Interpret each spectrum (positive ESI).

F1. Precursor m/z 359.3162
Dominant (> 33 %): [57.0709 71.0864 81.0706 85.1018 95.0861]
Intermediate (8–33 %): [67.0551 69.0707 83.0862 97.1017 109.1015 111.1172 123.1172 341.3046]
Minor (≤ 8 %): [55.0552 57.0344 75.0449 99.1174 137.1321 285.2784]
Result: Lipid MG 18:0 (C21H42O4, [M+H]+), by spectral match. Class: monoacylglycerol. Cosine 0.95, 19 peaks. It comes off at 80.7 min.
Peak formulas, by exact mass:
341.3046 C21H41O3+ (H2O lost)
137.1321 C10H17+
123.1172 C9H15+
111.1172 C8H15+
109.1015 C8H13+
99.1174 C7H15+
97.1017 C7H13+
95.0861 C7H11+
85.1018 C6H13+
83.0862 C6H11+
81.0706 C6H9+
75.0449 C3H7O2+
71.0864 C5H11+
69.0707 C5H9+
67.0551 C5H7+
57.0709 C4H9+
57.0344 C3H5O+
55.0552 C4H7+

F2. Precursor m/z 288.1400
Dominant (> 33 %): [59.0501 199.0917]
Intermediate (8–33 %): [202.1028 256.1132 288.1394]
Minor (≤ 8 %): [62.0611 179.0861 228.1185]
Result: C17H19FNO2+; most likely C17H18FNO2 as [M+H]+. No structure assigned. Likely class: Benzene and substituted derivatives. It comes off at 80.7 min.
Peak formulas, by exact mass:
288.1394 C17H19FNO2+ (precursor)
256.1132 C16H15FNO+ (CH4O lost)
228.1185 C15H15FN+ (C2H4O2 lost)
202.1028 C13H13FN+ (C4H6O2 lost)
199.0917 C14H12F+ (C3H7NO2 lost)
62.0611 C2H8NO+
59.0501 C3H7O+

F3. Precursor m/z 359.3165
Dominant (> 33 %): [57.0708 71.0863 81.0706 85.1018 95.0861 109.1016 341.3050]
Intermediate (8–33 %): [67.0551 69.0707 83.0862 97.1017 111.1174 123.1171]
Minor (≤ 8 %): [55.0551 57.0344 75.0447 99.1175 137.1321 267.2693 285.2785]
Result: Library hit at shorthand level: MG 18:0 | C21H42O4 | [M+H]+. Belongs to monoacylglycerol. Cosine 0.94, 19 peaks. It comes off at 80.7 min.
Peak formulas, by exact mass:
341.3050 C21H41O3+ (H2O lost)
285.2785 C18H37O2+ (C3H6O2 lost)
137.1321 C10H17+
123.1171 C9H15+
111.1174 C8H15+
109.1016 C8H13+
99.1175 C7H15+
97.1017 C7H13+
95.0861 C7H11+
85.1018 C6H13+
83.0862 C6H11+
81.0706 C6H9+
75.0447 C3H7O2+
71.0863 C5H11+
69.0707 C5H9+
67.0551 C5H7+
57.0708 C4H9+
57.0344 C3H5O+
55.0551 C4H7+

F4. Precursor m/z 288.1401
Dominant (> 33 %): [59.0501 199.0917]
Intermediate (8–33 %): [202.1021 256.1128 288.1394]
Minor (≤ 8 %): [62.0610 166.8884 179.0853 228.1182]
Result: C17H19FNO2+; most likely C17H18FNO2 as [M+H]+. No structure assigned. It comes off at 80.7 min.
Peak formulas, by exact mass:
288.1394 C17H19FNO2+ (precursor)
256.1128 C16H15FNO+ (CH4O lost)
228.1182 C15H15FN+ (C2H4O2 lost)
202.1021 C13H13FN+ (C4H6O2 lost)
199.0917 C14H12F+ (C3H7NO2 lost)
179.0853 C14H11+
62.0610 C2H8NO+
59.0501 C3H7O+

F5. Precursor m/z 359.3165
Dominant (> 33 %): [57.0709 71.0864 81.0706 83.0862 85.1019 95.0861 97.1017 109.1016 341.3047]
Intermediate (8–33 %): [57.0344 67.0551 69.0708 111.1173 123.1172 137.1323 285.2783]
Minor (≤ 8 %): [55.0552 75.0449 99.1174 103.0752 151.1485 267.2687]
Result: MG 18:0, C21H42O4, [M+H]+ (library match). Belongs to monoacylglycerol. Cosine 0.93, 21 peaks. It comes off at 80.7 min.
Peak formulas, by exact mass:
341.3047 C21H41O3+ (H2O lost)
285.2783 C18H37O2+ (C3H6O2 lost)
151.1485 C11H19+
137.1323 C10H17+
123.1172 C9H15+
111.1173 C8H15+
109.1016 C8H13+
103.0752 C5H11O2+
99.1174 C7H15+
97.1017 C7H13+
95.0861 C7H11+
85.1019 C6H13+
83.0862 C6H11+
81.0706 C6H9+
75.0449 C3H7O2+
71.0864 C5H11+
69.0708 C5H9+
67.0551 C5H7+
57.0709 C4H9+
57.0344 C3H5O+
55.0552 C4H7+

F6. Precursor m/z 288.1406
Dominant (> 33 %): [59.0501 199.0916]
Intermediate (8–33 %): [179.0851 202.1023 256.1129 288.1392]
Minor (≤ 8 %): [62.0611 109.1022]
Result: C17H19FNO2+; most likely C17H18FNO2 as [M+H]+. No structure assigned. Likely class: Benzene and substituted derivatives. It comes off at 80.7 min.
Peak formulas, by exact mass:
288.1392 C17H19FNO2+ (precursor)
256.1129 C16H15FNO+ (CH4O lost)
202.1023 C13H13FN+ (C4H6O2 lost)
199.0916 C14H12F+ (C3H7NO2 lost)
179.0851 C14H11+
62.0611 C2H8NO+
59.0501 C3H7O+

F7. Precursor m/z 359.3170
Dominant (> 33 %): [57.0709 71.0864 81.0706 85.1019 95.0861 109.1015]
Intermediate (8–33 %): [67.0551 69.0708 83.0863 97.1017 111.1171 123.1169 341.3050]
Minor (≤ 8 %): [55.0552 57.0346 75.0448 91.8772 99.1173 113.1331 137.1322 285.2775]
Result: Lipid MG 18:0 (C21H42O4, [M+H]+), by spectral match. Class: monoacylglycerol. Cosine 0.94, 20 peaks. It comes off at 80.7 min.
Peak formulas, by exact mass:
341.3050 C21H41O3+ (H2O lost)
137.1322 C10H17+
123.1169 C9H15+
113.1331 C8H17+
111.1171 C8H15+
109.1015 C8H13+
99.1173 C7H15+
97.1017 C7H13+
95.0861 C7H11+
85.1019 C6H13+
83.0863 C6H11+
81.0706 C6H9+
75.0448 C3H7O2+
71.0864 C5H11+
69.0708 C5H9+
67.0551 C5H7+
57.0709 C4H9+
57.0346 C3H5O+
55.0552 C4H7+

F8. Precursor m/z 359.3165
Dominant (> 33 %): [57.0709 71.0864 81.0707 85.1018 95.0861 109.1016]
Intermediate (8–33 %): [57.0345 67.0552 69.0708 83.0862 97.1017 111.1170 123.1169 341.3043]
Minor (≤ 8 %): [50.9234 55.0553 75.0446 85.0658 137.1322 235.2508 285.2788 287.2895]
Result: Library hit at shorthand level: MG 18:0 | C21H42O4 | [M+H]+. (monoacylglycerol). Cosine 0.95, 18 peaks. It comes off at 80.7 min.
Peak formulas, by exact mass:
341.3043 C21H41O3+ (H2O lost)
137.1322 C10H17+
123.1169 C9H15+
111.1170 C8H15+
109.1016 C8H13+
97.1017 C7H13+
95.0861 C7H11+
85.1018 C6H13+
85.0658 C5H9O+
83.0862 C6H11+
81.0707 C6H9+
75.0446 C3H7O2+
71.0864 C5H11+
69.0708 C5H9+
67.0552 C5H7+
57.0709 C4H9+
57.0345 C3H5O+
55.0553 C4H7+

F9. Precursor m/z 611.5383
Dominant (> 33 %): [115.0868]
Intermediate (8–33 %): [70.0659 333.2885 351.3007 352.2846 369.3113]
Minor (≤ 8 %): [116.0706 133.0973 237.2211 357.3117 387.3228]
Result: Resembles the [M+H]+ spectrum of a known compound (CCCCCCCCCCCCCCC(=O)OC(CCCCCCC)CCCCCCC(=O)NC(CCCN)C(=O)O, m/z 597.5201); the precursor differs by +CH2. That gives C36H70N2O5 ([M+H]+). Suggests one more CH2 (methylated form or homolog). The formula is firmer than the structure. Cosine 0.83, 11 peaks. It comes off at 80.8 min.
Peak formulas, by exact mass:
387.3228 C21H43N2O4+
369.3113 C21H41N2O3+
357.3117 C20H41N2O3+
352.2846 C21H38NO3+
351.3007 C21H39N2O2+
237.2211 C16H29O+
133.0973 C5H13N2O2+
116.0706 C5H10NO2+
115.0868 C5H11N2O+
70.0659 C4H8N+

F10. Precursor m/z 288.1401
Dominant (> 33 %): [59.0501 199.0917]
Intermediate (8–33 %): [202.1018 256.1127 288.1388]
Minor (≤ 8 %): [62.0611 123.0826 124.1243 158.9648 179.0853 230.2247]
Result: C17H19FNO2+; most likely C17H18FNO2 as [M+H]+. No structure assigned. Likely class: Benzene and substituted derivatives. It comes off at 80.8 min.
Peak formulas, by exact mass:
288.1388 C17H19FNO2+ (precursor)
256.1127 C16H15FNO+ (CH4O lost)
199.0917 C14H12F+ (C3H7NO2 lost)
179.0853 C14H11+
62.0611 C2H8NO+
59.0501 C3H7O+

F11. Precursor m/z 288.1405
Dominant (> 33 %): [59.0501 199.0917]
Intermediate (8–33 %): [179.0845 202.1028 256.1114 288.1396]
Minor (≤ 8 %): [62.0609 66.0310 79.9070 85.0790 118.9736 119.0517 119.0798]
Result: Ion formula C17H19FNO2+; adduct and structure open. Likely class: Benzene and substituted derivatives. It comes off at 80.9 min.
Peak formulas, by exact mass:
288.1396 C17H19FNO2+ (precursor)
202.1028 C13H13FN+ (C4H6O2 lost)
199.0917 C14H12F+ (C3H7NO2 lost)
62.0609 C2H8NO+
59.0501 C3H7O+

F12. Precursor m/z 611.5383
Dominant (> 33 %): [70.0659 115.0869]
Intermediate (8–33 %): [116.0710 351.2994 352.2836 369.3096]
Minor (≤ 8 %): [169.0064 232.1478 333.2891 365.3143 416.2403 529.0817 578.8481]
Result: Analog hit: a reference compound | CCCCCCCCCCCCCCC(=O)OC(CCCCCCC)CCCCCCC(=O)NC(CCCN)C(=O)O | [M+H]+ | delta +14.0157 | +CH2. Ion C36H71N2O5+, neutral C36H70N2O5. The scaffold is a hypothesis. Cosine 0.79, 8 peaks. It comes off at 80.9 min.
Peak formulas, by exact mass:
352.2836 C21H38NO3+
351.2994 C21H39N2O2+
333.2891 C21H37N2O+
116.0710 C5H10NO2+
115.0869 C5H11N2O+
70.0659 C4H8N+

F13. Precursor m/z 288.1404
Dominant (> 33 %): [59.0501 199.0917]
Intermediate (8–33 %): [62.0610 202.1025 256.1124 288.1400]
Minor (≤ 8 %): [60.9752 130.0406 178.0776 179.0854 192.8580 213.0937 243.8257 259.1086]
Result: C17H19FNO2+; most likely C17H18FNO2 as [M+H]+. No structure assigned. It comes off at 80.9 min.
Peak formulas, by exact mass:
288.1400 C17H19FNO2+ (precursor)
256.1124 C16H15FNO+ (CH4O lost)
202.1025 C13H13FN+ (C4H6O2 lost)
199.0917 C14H12F+ (C3H7NO2 lost)
179.0854 C14H11+
62.0610 C2H8NO+
59.0501 C3H7O+

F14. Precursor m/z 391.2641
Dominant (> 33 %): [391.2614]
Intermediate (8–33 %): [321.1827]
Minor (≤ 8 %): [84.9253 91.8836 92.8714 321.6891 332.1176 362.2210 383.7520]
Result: No confident match or formula. It comes off at 80.9 min.

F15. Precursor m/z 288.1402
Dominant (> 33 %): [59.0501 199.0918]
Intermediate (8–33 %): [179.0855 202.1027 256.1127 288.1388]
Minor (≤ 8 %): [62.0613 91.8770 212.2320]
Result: C17H19FNO2+; most likely C17H18FNO2 as [M+H]+. No structure assigned. Likely class: Benzene and substituted derivatives. It comes off at 81.0 min.
Peak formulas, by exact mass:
288.1388 C17H19FNO2+ (precursor)
256.1127 C16H15FNO+ (CH4O lost)
202.1027 C13H13FN+ (C4H6O2 lost)
199.0918 C14H12F+ (C3H7NO2 lost)
179.0855 C14H11+
59.0501 C3H7O+

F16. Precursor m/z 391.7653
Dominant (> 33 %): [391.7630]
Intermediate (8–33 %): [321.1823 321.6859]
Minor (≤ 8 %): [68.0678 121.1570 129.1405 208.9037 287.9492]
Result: Unknown. It comes off at 81.3 min.

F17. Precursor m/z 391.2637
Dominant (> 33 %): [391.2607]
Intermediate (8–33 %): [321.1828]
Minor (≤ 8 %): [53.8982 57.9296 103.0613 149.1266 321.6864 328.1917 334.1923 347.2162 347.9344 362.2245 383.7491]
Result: No confident match or formula. It comes off at 81.4 min.

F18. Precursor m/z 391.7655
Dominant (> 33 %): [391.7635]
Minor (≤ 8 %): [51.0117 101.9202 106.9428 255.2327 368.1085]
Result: Unknown. It comes off at 81.5 min.

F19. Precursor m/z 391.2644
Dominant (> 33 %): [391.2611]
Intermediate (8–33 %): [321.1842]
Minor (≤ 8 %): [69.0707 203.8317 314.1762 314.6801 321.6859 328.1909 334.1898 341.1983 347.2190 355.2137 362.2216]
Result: Unknown. It comes off at 81.5 min.

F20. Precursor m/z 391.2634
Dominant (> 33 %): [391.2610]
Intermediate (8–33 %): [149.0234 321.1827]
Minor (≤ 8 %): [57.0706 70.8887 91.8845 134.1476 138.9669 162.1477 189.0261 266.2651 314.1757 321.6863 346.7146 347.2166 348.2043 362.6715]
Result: Unknown. It comes off at 81.8 min.

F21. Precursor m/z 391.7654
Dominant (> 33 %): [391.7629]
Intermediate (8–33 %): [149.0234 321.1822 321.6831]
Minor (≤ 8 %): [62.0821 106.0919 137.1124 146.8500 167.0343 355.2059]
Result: No annotation. It comes off at 81.9 min.

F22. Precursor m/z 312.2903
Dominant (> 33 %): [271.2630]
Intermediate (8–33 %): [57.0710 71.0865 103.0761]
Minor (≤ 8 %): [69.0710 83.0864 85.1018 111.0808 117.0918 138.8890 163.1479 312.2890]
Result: Ion formula probably C19H38NO2+. It comes off at 82.3 min.
Peak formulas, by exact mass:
312.2890 C19H38NO2+ (precursor)
271.2630 C17H35O2+ (C2H3N lost)
163.1479 C12H19+
117.0918 C6H13O2+
111.0808 C7H11O+
103.0761 C5H11O2+
85.1018 C6H13+
83.0864 C6H11+
71.0865 C5H11+
57.0710 C4H9+

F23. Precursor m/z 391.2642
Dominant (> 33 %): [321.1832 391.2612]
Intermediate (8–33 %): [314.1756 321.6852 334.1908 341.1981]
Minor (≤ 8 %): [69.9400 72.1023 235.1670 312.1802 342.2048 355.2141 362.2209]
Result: Unknown. It comes off at 82.3 min.

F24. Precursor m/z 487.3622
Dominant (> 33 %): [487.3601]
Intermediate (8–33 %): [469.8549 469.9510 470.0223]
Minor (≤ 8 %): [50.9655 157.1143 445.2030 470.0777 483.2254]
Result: Unassigned. It comes off at 82.4 min.

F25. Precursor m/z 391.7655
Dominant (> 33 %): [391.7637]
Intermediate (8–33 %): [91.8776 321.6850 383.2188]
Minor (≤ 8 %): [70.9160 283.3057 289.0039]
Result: Unassigned. It comes off at 82.5 min.

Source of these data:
Source: Streptomyces coelicolor
Instrument: Diones UltiMate 3000
Preparation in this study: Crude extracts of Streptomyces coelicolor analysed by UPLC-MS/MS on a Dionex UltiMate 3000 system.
Title: Streptomyces data August 2019
